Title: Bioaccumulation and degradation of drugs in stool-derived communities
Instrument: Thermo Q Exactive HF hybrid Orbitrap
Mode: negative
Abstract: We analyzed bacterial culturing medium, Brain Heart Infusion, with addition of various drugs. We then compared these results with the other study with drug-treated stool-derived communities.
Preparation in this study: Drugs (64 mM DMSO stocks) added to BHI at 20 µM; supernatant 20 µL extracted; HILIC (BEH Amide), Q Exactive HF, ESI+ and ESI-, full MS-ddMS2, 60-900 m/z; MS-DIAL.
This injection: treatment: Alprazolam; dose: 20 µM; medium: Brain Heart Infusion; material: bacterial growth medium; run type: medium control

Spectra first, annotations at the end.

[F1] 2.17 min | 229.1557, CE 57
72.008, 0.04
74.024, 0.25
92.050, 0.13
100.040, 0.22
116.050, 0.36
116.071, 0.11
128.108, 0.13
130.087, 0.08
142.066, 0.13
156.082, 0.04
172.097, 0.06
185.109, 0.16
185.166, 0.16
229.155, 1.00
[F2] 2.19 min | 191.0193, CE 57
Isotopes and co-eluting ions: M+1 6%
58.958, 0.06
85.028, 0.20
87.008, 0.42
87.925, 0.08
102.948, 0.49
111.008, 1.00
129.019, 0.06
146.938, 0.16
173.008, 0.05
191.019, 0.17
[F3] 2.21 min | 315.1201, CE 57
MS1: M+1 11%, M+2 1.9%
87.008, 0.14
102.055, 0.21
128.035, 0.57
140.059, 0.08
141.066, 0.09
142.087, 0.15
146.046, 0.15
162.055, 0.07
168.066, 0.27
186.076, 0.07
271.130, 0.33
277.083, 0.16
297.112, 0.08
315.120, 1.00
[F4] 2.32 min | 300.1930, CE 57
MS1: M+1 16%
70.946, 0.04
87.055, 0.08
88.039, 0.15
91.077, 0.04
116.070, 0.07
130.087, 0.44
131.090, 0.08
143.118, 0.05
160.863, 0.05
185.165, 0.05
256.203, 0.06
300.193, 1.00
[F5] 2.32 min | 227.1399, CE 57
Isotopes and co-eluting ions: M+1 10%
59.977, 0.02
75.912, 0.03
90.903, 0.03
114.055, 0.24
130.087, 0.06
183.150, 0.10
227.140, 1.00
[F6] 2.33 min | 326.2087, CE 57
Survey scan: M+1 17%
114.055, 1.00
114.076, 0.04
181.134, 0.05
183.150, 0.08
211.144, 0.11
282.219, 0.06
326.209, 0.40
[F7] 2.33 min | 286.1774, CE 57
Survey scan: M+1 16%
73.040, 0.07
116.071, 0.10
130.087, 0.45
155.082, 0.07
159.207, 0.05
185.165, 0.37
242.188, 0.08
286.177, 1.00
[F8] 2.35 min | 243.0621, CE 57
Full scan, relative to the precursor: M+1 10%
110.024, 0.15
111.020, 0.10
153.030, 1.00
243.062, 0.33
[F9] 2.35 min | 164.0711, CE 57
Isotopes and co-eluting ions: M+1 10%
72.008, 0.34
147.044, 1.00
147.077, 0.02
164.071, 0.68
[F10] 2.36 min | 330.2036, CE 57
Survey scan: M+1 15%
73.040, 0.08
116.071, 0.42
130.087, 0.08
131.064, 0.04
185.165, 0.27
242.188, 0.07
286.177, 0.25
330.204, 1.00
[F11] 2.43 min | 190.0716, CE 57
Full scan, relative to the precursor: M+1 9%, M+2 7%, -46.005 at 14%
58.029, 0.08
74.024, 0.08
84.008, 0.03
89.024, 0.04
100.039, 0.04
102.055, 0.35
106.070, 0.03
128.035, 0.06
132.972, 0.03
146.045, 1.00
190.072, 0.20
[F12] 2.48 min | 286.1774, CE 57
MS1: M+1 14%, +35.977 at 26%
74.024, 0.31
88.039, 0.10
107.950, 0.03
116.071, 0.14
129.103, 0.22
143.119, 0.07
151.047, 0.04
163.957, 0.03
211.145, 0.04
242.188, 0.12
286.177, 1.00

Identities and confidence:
F1 (229.1557): Likely formula C11H22N2O3 ([M-H]-, ion C11H21N2O3-).
Ranked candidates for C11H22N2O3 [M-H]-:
- 0.10 Valylleucine, CC(C)CC(NC(=O)C(N)C(C)C)C(=O)O
- 0.06 ValylIsoleucine, CCC(C)C(NC(=O)C(N)C(C)C)C(=O)O
- 0.03 2-(3-aminopentanoylamino)-4-methylpentanoic acid, CCC(N)CC(=O)NC(CC(C)C)C(=O)O
- 0.81 something else
Annotated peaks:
- 72.008 C2H2NO2-
- 74.024 C2H4NO2-
- 92.050 C6H6N-
- 100.040 C4H6NO2-
- 116.050 C8H6N-
- 116.071 C5H10NO2-
- 128.108 C7H14NO-
- 130.087 C6H12NO2-
- 172.097 C8H14NO3-
- 185.166 C10H21N2O-
- 229.155 C11H21N2O3- (precursor)
F2 (191.0193): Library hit: Citric acid; C6H8O7; [M-H]-; O=C(O)C(O)(CC(=O)O)CC(=O)O.
Annotated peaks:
- 85.028 C4H5O2-
- 87.008 C3H3O3-
- 111.008 C5H3O3-
- 129.019 C5H5O4-
- 173.008 C6H5O6-
- 191.019 C6H7O7- (precursor)
F3 (315.1201): Composition C13H19N2O7-; not identified further.
Annotated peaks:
- 87.008 C3H3O3-
- 102.055 C4H8NO2-
- 128.035 C5H6NO3-
- 141.066 C6H9N2O2-
- 142.087 C7H12NO2-
- 146.046 C5H8NO4-
- 162.055 C9H8NO2-
- 168.066 C8H10NO3-
- 186.076 C8H12NO4-
- 271.130 C12H19N2O5-
- 315.120 C13H19N2O7- (precursor)
F4 (300.1930): Likely formula C14H27N3O4 ([M-H]-, ion C14H26N3O4-).
Ranked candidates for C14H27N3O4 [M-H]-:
- 0.10 Ala-Val-Ile, CCC(C)C(NC(=O)C(NC(=O)C(C)N)C(C)C)C(=O)O
- 0.08 Ala-Val-Leu, CC(C)CC(NC(=O)C(NC(=O)C(C)N)C(C)C)C(=O)O
- 0.82 something else
Annotated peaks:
- 87.055 C3H7N2O-
- 88.039 C3H6NO2-
- 91.077 C4H11O2-
- 116.070 C5H10NO2-
- 130.087 C6H12NO2-
- 143.118 C7H15N2O-
- 185.165 C10H21N2O-
- 256.203 C13H26N3O2-
- 300.193 C14H26N3O4- (precursor)
F5 (227.1399): Likely formula C11H20N2O3 ([M-H]-, ion C11H19N2O3-).
Ranked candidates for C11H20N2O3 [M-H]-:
- 0.30 Leucylproline, CC(C)CC(N)C(=O)N1CCCC1C(=O)O
- 0.18 H-Ile-Pro-OH, CCC(C)C(N)C(=O)N1CCCC1C(=O)O
- 0.52 something else
Annotated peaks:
- 114.055 C5H8NO2-
- 130.087 C6H12NO2-
- 183.150 C10H19N2O-
- 227.140 C11H19N2O3- (precursor)
F6 (326.2087): Likely formula C16H29N3O4 ([M-H]-, ion C16H28N3O4-). Class: Carboxylic acids and derivatives.
Annotated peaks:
- 114.055 C5H8NO2-
- 181.134 C10H17N2O-
- 183.150 C10H19N2O-
- 211.144 C11H19N2O2-
- 282.219 C15H28N3O2-
- 326.209 C16H28N3O4- (precursor)
F7 (286.1774): Likely formula C13H25N3O4 ([M-H]-, ion C13H24N3O4-).
Ranked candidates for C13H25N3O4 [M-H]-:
- 0.05 Gly-Val-Leu, CC(C)CC(NC(=O)C(NC(=O)CN)C(C)C)C(=O)O
- 0.05 Gly-Val-Ile, CCC(C)C(NC(=O)C(NC(=O)CN)C(C)C)C(=O)O
- 0.90 something else
Annotated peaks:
- 73.040 C2H5N2O-
- 116.071 C5H10NO2-
- 130.087 C6H12NO2-
- 155.082 C7H11N2O2-
- 185.165 C10H21N2O-
- 242.188 C12H24N3O2-
- 286.177 C13H24N3O4- (precursor)
F8 (243.0621): Pseudouridine, O=c1[nH]cc(C2OC(CO)C(O)C2O)c(=O)[nH]1; C9H12N2O6, [M-H]-. No standard was run.
Ranked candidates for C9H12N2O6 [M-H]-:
- 0.94 Pseudouridine, O=c1[nH]cc(C2OC(CO)C(O)C2O)c(=O)[nH]1
- 0.06 something else
Annotated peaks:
- 110.024 C5H4NO2-
- 111.020 C4H3N2O2- (piece *c1c[nH]c(=O)[nH]c1=O)
- 153.030 C6H5N2O3-
- 243.062 C9H11N2O6- (precursor)
F9 (164.0711): Composition C9H10NO2-; not identified further.
Annotated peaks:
- 72.008 C2H2NO2-
- 147.044 C9H7O2-
- 164.071 C9H10NO2- (precursor)
F10 (330.2036): Likely formula C15H29N3O5 ([M-H]-, ion C15H28N3O5-).
Ranked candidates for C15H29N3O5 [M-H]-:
- 0.15 Thr-Leu-Val, CC(C)CC(NC(=O)C(N)C(C)O)C(=O)NC(C(=O)O)C(C)C
- 0.13 Thr-Ile-Val, CCC(C)C(NC(=O)C(N)C(C)O)C(=O)NC(C(=O)O)C(C)C
- 0.72 something else
Annotated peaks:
- 73.040 C2H5N2O-
- 116.071 C5H10NO2-
- 130.087 C6H12NO2-
- 185.165 C10H21N2O-
- 330.204 C15H28N3O5- (precursor)
F11 (190.0716): Composition C7H12NO5-; not identified further.
Annotated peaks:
- 58.029 C2H4NO-
- 74.024 C2H4NO2-
- 100.039 C4H6NO2-
- 102.055 C4H8NO2-
- 128.035 C5H6NO3-
- 146.045 C5H8NO4-
- 190.072 C7H12NO5- (precursor)
F12 (286.1774): Composition C13H24N3O4-; not identified further. May be an in-source fragment.
Annotated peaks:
- 74.024 C2H4NO2-
- 88.039 C3H6NO2-
- 116.071 C5H10NO2-
- 129.103 C6H13N2O-
- 143.119 C7H15N2O-
- 211.145 C11H19N2O2-
- 242.188 C12H24N3O2-
- 286.177 C13H24N3O4- (precursor)
